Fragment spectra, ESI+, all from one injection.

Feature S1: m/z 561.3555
abundant, > 40 % at m/z 126.0219 [C2H8NO3S+]	462.2670 [C26H40NO4S+ (C2H13NO3 lost)].
less abundant, 10–40 % at m/z 199.1482 [C15H19+]	209.1324	227.1431 [C16H19O+]	319.2417 [C16H35N2O2S+]	337.2526 [C16H37N2O3S+]	480.2774 [C26H42NO5S+ (C2H11NO2 lost)].
low abundance, ≤ 10 % at m/z 70.0652	81.0698 [C6H9+]	86.0965	93.0699 [C7H9+]	95.0854 [C7H11+]	105.0699 [C8H9+]	107.0855 [C8H11+]	119.0854 [C9H11+]	133.1012 [C10H13+]	145.1011 [C11H13+]	157.1010 [C12H13+]	159.1168 [C12H15+]	171.1170 [C13H15+]	185.1322 [C14H17+]	208.0634 [C7H14NO4S+]	211.1477 [C16H19+]	213.1636 [C16H21+]	227.1785 [C17H23+]	498.2874 [C26H44NO6S+ (C2H9NO lost)]	561.3566 [precursor].
-> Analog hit: Taurocholic acid | CC(CCC(=O)NCCS(=O)(=O)O)C1CCC2C3C(O)CC4CC(O)CCC4(C)C3CC(O)C12C | [M+NH4]+ | delta +28.0313 | +C2H4. 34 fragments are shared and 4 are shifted. Formula C28H49NO7S, [M+NH4]+. The formula is firmer than the structure. Elutes at 2.7 min.

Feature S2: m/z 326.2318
abundant, > 40 % at m/z 86.0964 [C5H12N+]	132.1019 [C6H14NO2+].
less abundant, 10–40 % at m/z 79.0542 [C6H7+]	93.0698 [C7H9+]	133.1011 [C10H13+]	135.1167 [C10H15+]	177.1273 [C12H17O+]	308.2217 [C18H30NO3+ (H2O lost)]	326.2324 [precursor].
low abundance, ≤ 10 % at m/z 67.0543 [C5H7+]	69.0699 [C5H9+]	81.0698 [C6H9+]	83.0491 [C5H7O+]	84.0808	91.0541 [C7H7+]	95.0854 [C7H11+]	105.0698 [C8H9+]	107.0854 [C8H11+]	117.0698	128.1069 [C7H14NO+]	131.0854 [C10H11+]	149.1325 [C11H17+]	151.1115 [C10H15O+]	153.1269 [C10H17O+]	159.1168	222.1850	262.2165 [C17H28NO+ (CH2O2 + H2O lost)]	280.2271 [C17H30NO2+ (CH2O2 lost)].
-> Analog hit: JA-L-Ile | CCC=CCC1C(=O)CCC1CC(=O)NC(C(=O)O)C(C)CC | [M+H]+ | delta +2.0157 | +H2. 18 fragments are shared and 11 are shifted. That gives C18H31NO4 ([M+H]+). The link is tentative. Elutes at 2.7 min.

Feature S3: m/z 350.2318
abundant, > 40 % at m/z 84.0807 [C5H10N+]	121.0647 [C8H9O+].
less abundant, 10–40 % at m/z 57.0701 [C4H9+]	60.0447 [C2H6NO+]	67.0542 [C5H7+]	69.0699 [C5H9+]	70.0651 [C4H8N+]	81.0698 [C6H9+]	86.0963 [C5H12N+]	91.0541 [C7H7+]	93.0699 [C7H9+]	95.0854 [C7H11+]	96.0806 [C6H10N+]	120.0808 [C8H10N+]	129.1020	130.0498 [C5H8NO3+]	138.0911 [C8H12NO+]	332.2227 [C20H30NO3+ (H2O lost)]	350.2343 [precursor].
low abundance, ≤ 10 % at m/z 55.0545 [C4H7+]	58.0654 [C3H8N+]	76.0216	79.0542 [C6H7+]	83.0855 [C6H11+]	84.0445 [C4H6NO+]	107.0854 [C8H11+]	112.0755 [C6H10NO+]	119.0855.
-> Composition C20H32NO4+; not identified further. (p = 0.95). Elutes at 2.7 min.

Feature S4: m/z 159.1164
abundant, > 40 % at m/z 117.0698 [C9H9+ (C3H6 lost)]	131.0856 [C10H11+ (C2H4 lost)]	159.1167 [precursor].
less abundant, 10–40 % at m/z 72.0808	91.0542 [C7H7+ (C5H8 lost)]	105.0698 [C8H9+ (C4H6 lost)].
low abundance, ≤ 10 % at m/z 55.0546 [C4H7+]	60.0446	67.0543 [C5H7+ (C7H8 lost)]	70.0652	76.9331	79.0542 [C6H7+ (C6H8 lost)]	81.0699 [C6H9+ (C6H6 lost)]	86.0964	93.0699 [C7H9+ (C5H6 lost)]	100.0759	113.0707	113.0790	113.1151	114.0554	114.0915	115.0542 [C9H7+ (C3H8 lost)]	117.9595	118.0861	129.0698 [C10H9+ (C2H6 lost)]	130.0776	132.0805	144.0934.
-> Composition C12H15+; not identified further. (p = 1.00). Elutes at 2.7 min.

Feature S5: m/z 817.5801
abundant, > 40 % at m/z 355.2622 [C24H35O2+]	373.2727 [C24H37O3+].
less abundant, 10–40 % at m/z 105.0697 [C8H9+]	145.1009 [C11H13+]	213.1634 [C16H21+].
low abundance, ≤ 10 % at m/z 79.0541	81.0697 [C6H9+]	91.0540 [C7H7+]	93.0697 [C7H9+]	95.0853 [C7H11+]	107.0853 [C8H11+]	109.1010	119.0853 [C9H11+]	121.1009 [C9H13+]	131.0853 [C10H11+]	133.1009 [C10H13+]	147.1165 [C11H15+]	157.1008 [C12H13+]	159.1165 [C12H15+]	161.1321 [C12H17+]	171.1165 [C13H15+]	185.1321 [C14H17+]	199.1478 [C15H19+]	227.1786 [C17H23+]	239.1790 [C18H23+]	245.1531 [C16H21O2+]	319.2413 [C24H31+]	337.2518 [C24H33O+].
-> Composition C48H81O10+; not identified further. Likely class: Steroids and steroid derivatives. (p = 1.00). Elutes at 2.7 min.
Chance of each structure for C24H40O5 [2M+H]+: cholic acid, CC(CCC(=O)O)C1CCC2C3C(O)CC4CC(O)CCC4(C)C3CC(O)C12C: 30%; other: 70%

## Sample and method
Source: Mus musculus
Acquired on: Q Exactive
Sample metadata: treatment: uninfected control; method: C8 reverse phase, positive mode, Q Exactive ddMS2; time: 12 days post infection; health: healthy; setting: jejunum; distance from anus: 35 cm; material: small intestine tissue
Study: Mice GIMap Small-Intestine Positive
